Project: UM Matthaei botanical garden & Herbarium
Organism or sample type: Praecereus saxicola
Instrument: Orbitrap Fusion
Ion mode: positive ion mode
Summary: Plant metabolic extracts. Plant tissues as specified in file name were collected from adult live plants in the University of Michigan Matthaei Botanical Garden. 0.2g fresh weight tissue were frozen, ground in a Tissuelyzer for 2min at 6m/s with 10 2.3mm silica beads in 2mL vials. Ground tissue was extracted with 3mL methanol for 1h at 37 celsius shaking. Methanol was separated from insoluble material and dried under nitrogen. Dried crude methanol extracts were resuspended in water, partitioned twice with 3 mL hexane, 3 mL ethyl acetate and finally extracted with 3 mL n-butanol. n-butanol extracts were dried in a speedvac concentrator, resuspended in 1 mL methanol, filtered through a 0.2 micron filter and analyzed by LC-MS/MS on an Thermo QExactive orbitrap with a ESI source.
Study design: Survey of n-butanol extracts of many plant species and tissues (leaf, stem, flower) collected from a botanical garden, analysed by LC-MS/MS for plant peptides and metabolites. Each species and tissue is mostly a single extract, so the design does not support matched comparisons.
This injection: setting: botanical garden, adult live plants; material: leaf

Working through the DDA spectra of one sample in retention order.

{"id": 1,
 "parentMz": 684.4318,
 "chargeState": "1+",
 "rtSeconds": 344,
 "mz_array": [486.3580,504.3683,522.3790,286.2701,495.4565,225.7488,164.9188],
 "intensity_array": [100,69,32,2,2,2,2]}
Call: Ion formula C36H62NO11+; adduct and structure open. Confidence 0.97.
Annotated peaks: m/z 522.3790 C30H52NO6+ loss of C6H10O5 | m/z 504.3683 C30H50NO5+ loss of C6H12O6 | m/z 486.3580 C30H48NO4+ loss of C6H14O7

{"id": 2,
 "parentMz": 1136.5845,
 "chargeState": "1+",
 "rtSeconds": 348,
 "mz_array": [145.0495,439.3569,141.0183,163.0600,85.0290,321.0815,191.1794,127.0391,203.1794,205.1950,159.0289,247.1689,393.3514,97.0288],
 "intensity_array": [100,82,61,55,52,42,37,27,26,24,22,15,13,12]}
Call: Likely formula C54H86O24 ([M+NH4]+, ion C54H90NO24+). Confidence 1.00.
Chance of each structure for C54H86O24 [M+NH4]+: Calendulaglycoside A, CC1(C)CCC2(C(=O)OC3OC(CO)C(O)C(O)C3O)CCC3(C)C(=CCC4C5(C)CCC(OC6OC(C(=O)O)C(O)C(OC7OC(CO)C(O)C(O)C7O)C6OC6OC(CO)C(O)C(O)C6O)C(C)(C)C5CCC43C)C2C1 9% | CC1(C)CCC2(C(=O)OC3OC(COC4OC(CO)C(O)C(O)C4O)C(O)C(O)C3O)CCC3(C)C(=CCC4C5(C)CCC(OC6OC(C(=O)O)C(O)C(OC7OC(CO)C(O)C(O)C7O)C6O)C(C)(C)C5CCC43C)C2C1 5% | none of these 86%
Annotated peaks: m/z 439.3569 C30H47O2+ | m/z 393.3514 C29H45+ | m/z 321.0815 C12H17O10+ | m/z 247.1689 C16H23O2+ | m/z 205.1950 C15H25+ | m/z 203.1794 C15H23+ | m/z 191.1794 C14H23+ | m/z 163.0600 C6H11O5+ | m/z 159.0289 C6H7O5+ | m/z 145.0495 C6H9O4+ | m/z 141.0183 C6H5O4+ | m/z 127.0391 C6H7O3+ | m/z 97.0288 C5H5O2+ | m/z 85.0290 C4H5O2+

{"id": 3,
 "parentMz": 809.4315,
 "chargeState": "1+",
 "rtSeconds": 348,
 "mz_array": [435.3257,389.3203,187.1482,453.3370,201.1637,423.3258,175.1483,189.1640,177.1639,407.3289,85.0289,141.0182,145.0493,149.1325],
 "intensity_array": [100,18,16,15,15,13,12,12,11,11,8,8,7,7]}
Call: Ion formula C42H65O15+; adduct and structure open. Confidence 1.00.
Annotated peaks: m/z 453.3370 C30H45O3+ | m/z 435.3257 C30H43O2+ | m/z 423.3258 C29H43O2+ | m/z 389.3203 C29H41+ | m/z 201.1637 C15H21+ | m/z 189.1640 C14H21+ | m/z 187.1482 C14H19+ | m/z 177.1639 C13H21+ | m/z 175.1483 C13H19+ | m/z 149.1325 C11H17+ | m/z 145.0493 C6H9O4+ | m/z 141.0182 C6H5O4+ | m/z 85.0289 C4H5O2+

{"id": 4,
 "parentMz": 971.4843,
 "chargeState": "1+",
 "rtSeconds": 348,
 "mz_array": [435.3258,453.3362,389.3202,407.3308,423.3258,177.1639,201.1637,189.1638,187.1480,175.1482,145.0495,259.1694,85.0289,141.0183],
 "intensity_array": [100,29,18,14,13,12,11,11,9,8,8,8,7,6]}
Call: Ion formula C48H75O20+; adduct and structure open. Confidence 0.99.
Annotated peaks: m/z 453.3362 C30H45O3+ | m/z 435.3258 C30H43O2+ | m/z 423.3258 C29H43O2+ | m/z 407.3308 C29H43O+ | m/z 389.3202 C29H41+ | m/z 259.1694 C17H23O2+ | m/z 201.1637 C15H21+ | m/z 189.1638 C14H21+ | m/z 187.1480 C14H19+ | m/z 177.1639 C13H21+ | m/z 175.1482 C13H19+ | m/z 145.0495 C6H9O4+ | m/z 141.0183 C6H5O4+ | m/z 85.0289 C4H5O2+

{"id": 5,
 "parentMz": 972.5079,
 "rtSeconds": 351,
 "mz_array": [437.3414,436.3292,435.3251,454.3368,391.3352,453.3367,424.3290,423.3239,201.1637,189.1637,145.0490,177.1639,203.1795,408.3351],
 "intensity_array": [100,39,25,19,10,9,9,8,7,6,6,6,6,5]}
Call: No annotation.

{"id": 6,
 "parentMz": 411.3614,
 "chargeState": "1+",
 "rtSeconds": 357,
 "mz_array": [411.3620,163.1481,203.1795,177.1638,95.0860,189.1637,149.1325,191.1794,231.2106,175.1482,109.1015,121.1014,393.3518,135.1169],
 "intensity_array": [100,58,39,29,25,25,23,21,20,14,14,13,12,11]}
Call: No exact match. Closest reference: Oleanolic acid, CC1(C)CCC2(C(=O)O)CCC3(C)C(=CCC4C5(C)CCC(O)C(C)(C)C5CCC43C)C2C1 ([M+H-H2O]+ 439.3571), shifted by -27.9949 (-CO). That gives C29H47O+. The link is tentative.
Annotated peaks: m/z 411.3620 C29H47O+ (precursor) | m/z 393.3518 C29H45+ loss of H2O | m/z 231.2106 C17H27+ loss of C12H20O | m/z 203.1795 C15H23+ | m/z 191.1794 C14H23+ | m/z 189.1637 C14H21+ | m/z 177.1638 C13H21+ | m/z 175.1482 C13H19+ | m/z 163.1481 C12H19+ | m/z 149.1325 C11H17+ | m/z 135.1169 C10H15+ | m/z 121.1014 C9H13+ | m/z 109.1015 C8H13+ | m/z 95.0860 C7H11+

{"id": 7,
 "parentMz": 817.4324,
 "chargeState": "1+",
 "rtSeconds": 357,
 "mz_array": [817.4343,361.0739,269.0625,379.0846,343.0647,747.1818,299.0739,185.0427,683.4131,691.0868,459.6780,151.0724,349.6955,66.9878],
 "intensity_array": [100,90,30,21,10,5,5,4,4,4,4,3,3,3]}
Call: [M+Na]+ of C42H66O14: Zingibroside R1, CC1(C)CCC2(C(=O)O)CCC3(C)C(=CCC4C5(C)CCC(OC6OC(C(=O)O)C(O)C(O)C6OC6OC(CO)C(O)C(O)C6O)C(C)(C)C5CCC43C)C2C1, or an isomer much like it. Confidence 0.93.
Chance of each structure for C42H66O14 [M+Na]+: Zingibroside R1, CC1(C)CCC2(C(=O)O)CCC3(C)C(=CCC4C5(C)CCC(OC6OC(C(=O)O)C(O)C(O)C6OC6OC(CO)C(O)C(O)C6O)C(C)(C)C5CCC43C)C2C1 36% | CC1(C)CC(=O)C2(C)CCC3(C)C(=CCC4C5(C)CCC(OC6OC(C(=O)O)C(O)C(O)C6OC6OC(CO)C(O)C(O)C6O)C(C)(CO)C5CCC43C)C2C1 6% | Calendulaglycoside E, CC1(C)CCC2(C(=O)O)CCC3(C)C(=CCC4C5(C)CCC(OC6OC(C(=O)O)C(OC7OC(CO)C(O)C(O)C7O)C(O)C6O)C(C)(C)C5CCC43C)C2C1 6% | CC1(C)CCC2(C(=O)O)CCC3(C)C(=CCC4C5(C)CCC(OC6OC(C(=O)O)C(O)C(OC7OC(CO)C(O)C(O)C7O)C6O)C(C)(C)C5CCC43C)C2C1 4% | none of these 48%
Annotated peaks: m/z 817.4343 C42H66NaO14+ (precursor) | m/z 683.4131 C38H60NaO9+ loss of C4H6O5 | m/z 379.0846 C12H20NaO12+ | m/z 361.0739 C12H18NaO11+ | m/z 299.0739 C11H16NaO8+ | m/z 269.0625 C10H14NaO7+ | m/z 185.0427 C6H10NaO5+

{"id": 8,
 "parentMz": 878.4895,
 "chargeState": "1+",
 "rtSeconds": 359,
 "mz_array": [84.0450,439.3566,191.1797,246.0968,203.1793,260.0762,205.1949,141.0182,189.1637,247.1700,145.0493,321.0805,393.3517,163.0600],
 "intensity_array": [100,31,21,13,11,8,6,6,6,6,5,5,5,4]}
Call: No confident match or formula.

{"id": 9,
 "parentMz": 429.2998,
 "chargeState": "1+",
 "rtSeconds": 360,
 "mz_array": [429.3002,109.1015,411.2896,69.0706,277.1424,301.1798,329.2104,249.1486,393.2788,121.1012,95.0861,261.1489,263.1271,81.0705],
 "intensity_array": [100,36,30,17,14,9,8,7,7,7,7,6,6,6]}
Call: Ion formula C27H41O4+; adduct and structure open. Confidence 1.00.
Chance of each structure for C27H44O6 [M+H-2H2O]+: Ecdysone, CC(C(O)CCC(C)(C)O)C1CCC2(O)C3=CC(=O)C4CC(O)C(O)CC4(C)C3CCC12C 17% | none of these 83%
Annotated peaks: m/z 429.3002 C27H41O4+ (precursor) | m/z 411.2896 C27H39O3+ loss of H2O | m/z 393.2788 C27H37O2+ loss of 2 H2O | m/z 329.2104 C21H29O3+ loss of C6H12O | m/z 301.1798 C19H25O3+ loss of C8H16O | m/z 263.1271 C15H19O4+ loss of C12H22 | m/z 261.1489 C16H21O3+ loss of C11H20O | m/z 249.1486 C15H21O3+ loss of C12H20O | m/z 121.1012 C9H13+ | m/z 109.1015 C8H13+ | m/z 95.0861 C7H11+ | m/z 81.0705 C6H9+ | m/z 69.0706 C5H9+

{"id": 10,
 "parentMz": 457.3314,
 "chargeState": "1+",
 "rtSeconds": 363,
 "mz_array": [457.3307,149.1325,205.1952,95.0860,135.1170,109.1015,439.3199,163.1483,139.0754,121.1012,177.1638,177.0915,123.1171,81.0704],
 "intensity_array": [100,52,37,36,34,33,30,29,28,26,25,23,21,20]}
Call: Ion formula C29H45O4+; adduct and structure open. Confidence 1.00.
Annotated peaks: m/z 457.3307 C29H45O4+ (precursor) | m/z 439.3199 C29H43O3+ loss of H2O | m/z 205.1952 C15H25+ | m/z 177.1638 C13H21+ | m/z 177.0915 C11H13O2+ | m/z 163.1483 C12H19+ | m/z 149.1325 C11H17+ | m/z 139.0754 C8H11O2+ | m/z 135.1170 C10H15+ | m/z 123.1171 C9H15+ | m/z 121.1012 C9H13+ | m/z 109.1015 C8H13+ | m/z 95.0860 C7H11+ | m/z 81.0704 C6H9+

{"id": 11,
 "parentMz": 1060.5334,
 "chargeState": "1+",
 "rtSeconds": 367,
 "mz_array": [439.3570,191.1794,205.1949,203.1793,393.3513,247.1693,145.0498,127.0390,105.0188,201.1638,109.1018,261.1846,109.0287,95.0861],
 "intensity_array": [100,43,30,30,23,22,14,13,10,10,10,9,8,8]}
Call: Likely formula C51H78O22 ([M+NH4]+, ion C51H82NO22+). Confidence 0.98.
Annotated peaks: m/z 439.3570 C30H47O2+ | m/z 393.3513 C29H45+ | m/z 261.1846 C17H25O2+ | m/z 247.1693 C16H23O2+ | m/z 205.1949 C15H25+ | m/z 203.1793 C15H23+ | m/z 201.1638 C15H21+ | m/z 191.1794 C14H23+ | m/z 145.0498 C6H9O4+ | m/z 127.0390 C6H7O3+ | m/z 109.1018 C8H13+ | m/z 109.0287 C6H5O2+ | m/z 105.0188 C3H5O4+ | m/z 95.0861 C7H11+

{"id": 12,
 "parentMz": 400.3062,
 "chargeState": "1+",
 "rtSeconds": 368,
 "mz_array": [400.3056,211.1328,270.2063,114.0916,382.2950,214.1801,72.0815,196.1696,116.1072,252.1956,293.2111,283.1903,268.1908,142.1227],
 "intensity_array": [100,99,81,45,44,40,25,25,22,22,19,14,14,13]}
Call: Formula only (level 4): C22H41NO5, [M+H]+.
Annotated peaks: m/z 400.3056 C22H42NO5+ (precursor) | m/z 382.2950 C22H40NO4+ loss of H2O | m/z 283.1903 C16H27O4+ loss of C6H15NO | m/z 270.2063 C15H28NO3+ loss of C7H14O2 | m/z 268.1908 C15H26NO3+ loss of C7H16O2 | m/z 252.1956 C15H26NO2+ loss of C7H16O3 | m/z 214.1801 C12H24NO2+ loss of C10H18O3 | m/z 211.1328 C12H19O3+ loss of C10H23NO2 | m/z 196.1696 C12H22NO+ | m/z 142.1227 C8H16NO+ | m/z 116.1072 C6H14NO+ | m/z 114.0916 C6H12NO+ | m/z 72.0815 C4H10N+

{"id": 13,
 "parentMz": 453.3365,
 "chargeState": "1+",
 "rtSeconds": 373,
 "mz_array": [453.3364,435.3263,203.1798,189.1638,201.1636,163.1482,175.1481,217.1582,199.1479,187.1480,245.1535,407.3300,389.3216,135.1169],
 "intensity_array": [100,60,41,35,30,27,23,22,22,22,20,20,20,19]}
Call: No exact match. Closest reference: Maslinic acid, CC1(C)CCC2(C(=O)O)CCC3(C)C(=CCC4C5(C)CC(O)C(O)C(C)(C)C5CCC43C)C2C1 ([M+H-H2O]+ 455.3520), shifted by -2.0157 (-H2). Ion formula C30H45O3+. The scaffold is a hypothesis.
Annotated peaks: m/z 453.3364 C30H45O3+ (precursor) | m/z 435.3263 C30H43O2+ loss of H2O | m/z 407.3300 C29H43O+ loss of CH2O2 | m/z 203.1798 C15H23+ | m/z 201.1636 C15H21+ | m/z 199.1479 C15H19+ | m/z 189.1638 C14H21+ | m/z 187.1480 C14H19+ | m/z 175.1481 C13H19+ | m/z 163.1482 C12H19+ | m/z 135.1169 C10H15+

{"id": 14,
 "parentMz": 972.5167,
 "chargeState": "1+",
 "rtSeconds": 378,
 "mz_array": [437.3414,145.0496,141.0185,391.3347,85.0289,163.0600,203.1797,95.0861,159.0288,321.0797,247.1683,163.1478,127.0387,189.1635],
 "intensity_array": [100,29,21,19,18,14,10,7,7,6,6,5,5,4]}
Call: Likely formula C48H74O19 ([M+NH4]+, ion C48H78NO19+). Confidence 0.96.
Annotated peaks: m/z 437.3414 C30H45O2+ | m/z 247.1683 C16H23O2+ | m/z 203.1797 C15H23+ | m/z 163.1478 C12H19+ | m/z 163.0600 C6H11O5+ | m/z 159.0288 C6H7O5+ | m/z 145.0496 C6H9O4+ | m/z 141.0185 C6H5O4+ | m/z 127.0387 C6H7O3+ | m/z 95.0861 C7H11+ | m/z 85.0289 C4H5O2+

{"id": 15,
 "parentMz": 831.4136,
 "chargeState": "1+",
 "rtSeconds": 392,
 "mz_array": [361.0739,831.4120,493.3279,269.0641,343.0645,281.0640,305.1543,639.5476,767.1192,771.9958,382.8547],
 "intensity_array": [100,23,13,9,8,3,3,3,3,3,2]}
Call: Likely formula C42H64O15 ([M+Na]+, ion C42H64NaO15+). Confidence 0.91.
Annotated peaks: m/z 831.4120 C42H64NaO15+ (precursor) | m/z 493.3279 C30H46NaO4+ | m/z 361.0739 C12H18NaO11+ | m/z 343.0645 C12H16NaO10+ | m/z 269.0641 C10H14NaO7+

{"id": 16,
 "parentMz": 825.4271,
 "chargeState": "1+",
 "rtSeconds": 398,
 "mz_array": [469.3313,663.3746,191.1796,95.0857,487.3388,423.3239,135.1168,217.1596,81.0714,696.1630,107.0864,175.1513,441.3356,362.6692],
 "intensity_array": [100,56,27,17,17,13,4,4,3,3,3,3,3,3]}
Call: Likely formula C42H64O16 ([M+H]+, ion C42H65O16+). Confidence 0.93.
Annotated peaks: m/z 663.3746 C36H55O11+ loss of C6H10O5 | m/z 469.3313 C30H45O4+ | m/z 217.1596 C15H21O+ | m/z 191.1796 C14H23+ | m/z 135.1168 C10H15+ | m/z 95.0857 C7H11+

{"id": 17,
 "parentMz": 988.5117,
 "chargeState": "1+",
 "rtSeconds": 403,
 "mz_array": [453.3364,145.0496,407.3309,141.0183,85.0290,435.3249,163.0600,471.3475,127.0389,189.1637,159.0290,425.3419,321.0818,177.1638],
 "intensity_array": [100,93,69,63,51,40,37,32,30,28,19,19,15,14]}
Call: Likely formula C48H74O20 ([M+NH4]+, ion C48H78NO20+). Confidence 0.96.
Chance of each structure for C48H74O20 [M+NH4]+: CC1(C)CCC23CCC4(C)C5(C)CCC6C(C)(C)C(OC7OC(C(=O)O)C(O)C(OC8OC(CO)C(O)C(O)C8O)C7OC7OC(CO)C(O)C(O)C7O)CCC6(C)C5C5OC5C4(OC2=O)C3C1 17% | CC1(C)CCC2(C(=O)O)CCC3(C)C(=CCC4C5(C)CCC(OC6OC(C(=O)O)C(O)C(OC7OC(CO)C(O)C(O)C7O)C6OC6OC(CO)C(O)C(O)C6O)C(C)(C=O)C5CCC43C)C2C1 (in silico) 5% | none of these 78%
Annotated peaks: m/z 471.3475 C30H47O4+ | m/z 453.3364 C30H45O3+ | m/z 435.3249 C30H43O2+ | m/z 425.3419 C29H45O2+ | m/z 407.3309 C29H43O+ | m/z 321.0818 C12H17O10+ | m/z 189.1637 C14H21+ | m/z 177.1638 C13H21+ | m/z 163.0600 C6H11O5+ | m/z 159.0290 C6H7O5+ | m/z 145.0496 C6H9O4+ | m/z 141.0183 C6H5O4+ | m/z 127.0389 C6H7O3+ | m/z 85.0290 C4H5O2+

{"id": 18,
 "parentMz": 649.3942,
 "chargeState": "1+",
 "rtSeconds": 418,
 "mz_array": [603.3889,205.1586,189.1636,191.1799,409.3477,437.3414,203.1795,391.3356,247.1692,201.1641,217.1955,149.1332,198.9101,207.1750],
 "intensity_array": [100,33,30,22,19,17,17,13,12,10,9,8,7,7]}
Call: Likely formula C36H56O10 ([M+H]+, ion C36H57O10+). Confidence 0.85.
Annotated peaks: m/z 603.3889 C35H55O8+ loss of CH2O2 | m/z 437.3414 C30H45O2+ | m/z 409.3477 C29H45O+ | m/z 391.3356 C29H43+ | m/z 247.1692 C16H23O2+ | m/z 217.1955 C16H25+ | m/z 207.1750 C14H23O+ | m/z 205.1586 C14H21O+ | m/z 203.1795 C15H23+ | m/z 201.1641 C15H21+ | m/z 191.1799 C14H23+ | m/z 189.1636 C14H21+ | m/z 149.1332 C11H17+

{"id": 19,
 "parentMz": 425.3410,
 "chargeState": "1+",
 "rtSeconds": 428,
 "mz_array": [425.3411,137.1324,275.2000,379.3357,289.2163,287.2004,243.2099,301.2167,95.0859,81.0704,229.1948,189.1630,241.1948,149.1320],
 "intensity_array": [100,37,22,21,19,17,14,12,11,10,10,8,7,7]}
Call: Ion formula C29H45O2+; adduct and structure open. Confidence 0.99.
Annotated peaks: m/z 425.3411 C29H45O2+ (precursor) | m/z 379.3357 C28H43+ loss of CH2O2 | m/z 301.2167 C20H29O2+ loss of C9H16 | m/z 289.2163 C19H29O2+ loss of C10H16 | m/z 287.2004 C19H27O2+ loss of C10H18 | m/z 275.2000 C18H27O2+ loss of C11H18 | m/z 243.2099 C18H27+ loss of C11H18O2 | m/z 241.1948 C18H25+ loss of C11H20O2 | m/z 229.1948 C17H25+ loss of C12H20O2 | m/z 189.1630 C14H21+ | m/z 149.1320 C11H17+ | m/z 137.1324 C10H17+ | m/z 95.0859 C7H11+ | m/z 81.0704 C6H9+

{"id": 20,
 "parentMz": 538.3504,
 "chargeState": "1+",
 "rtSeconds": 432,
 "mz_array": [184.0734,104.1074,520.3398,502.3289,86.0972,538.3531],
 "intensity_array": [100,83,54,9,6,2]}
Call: [M+H]+ of LPC 18:1;O, C26H52NO8P. Confidence 0.90.
Annotated peaks: m/z 538.3531 C26H53NO8P+ (precursor) | m/z 520.3398 C26H51NO7P+ loss of H2O | m/z 502.3289 C26H49NO6P+ loss of 2 H2O | m/z 184.0734 C5H15NO4P+ | m/z 104.1074 C5H14NO+ | m/z 86.0972 C5H12N+
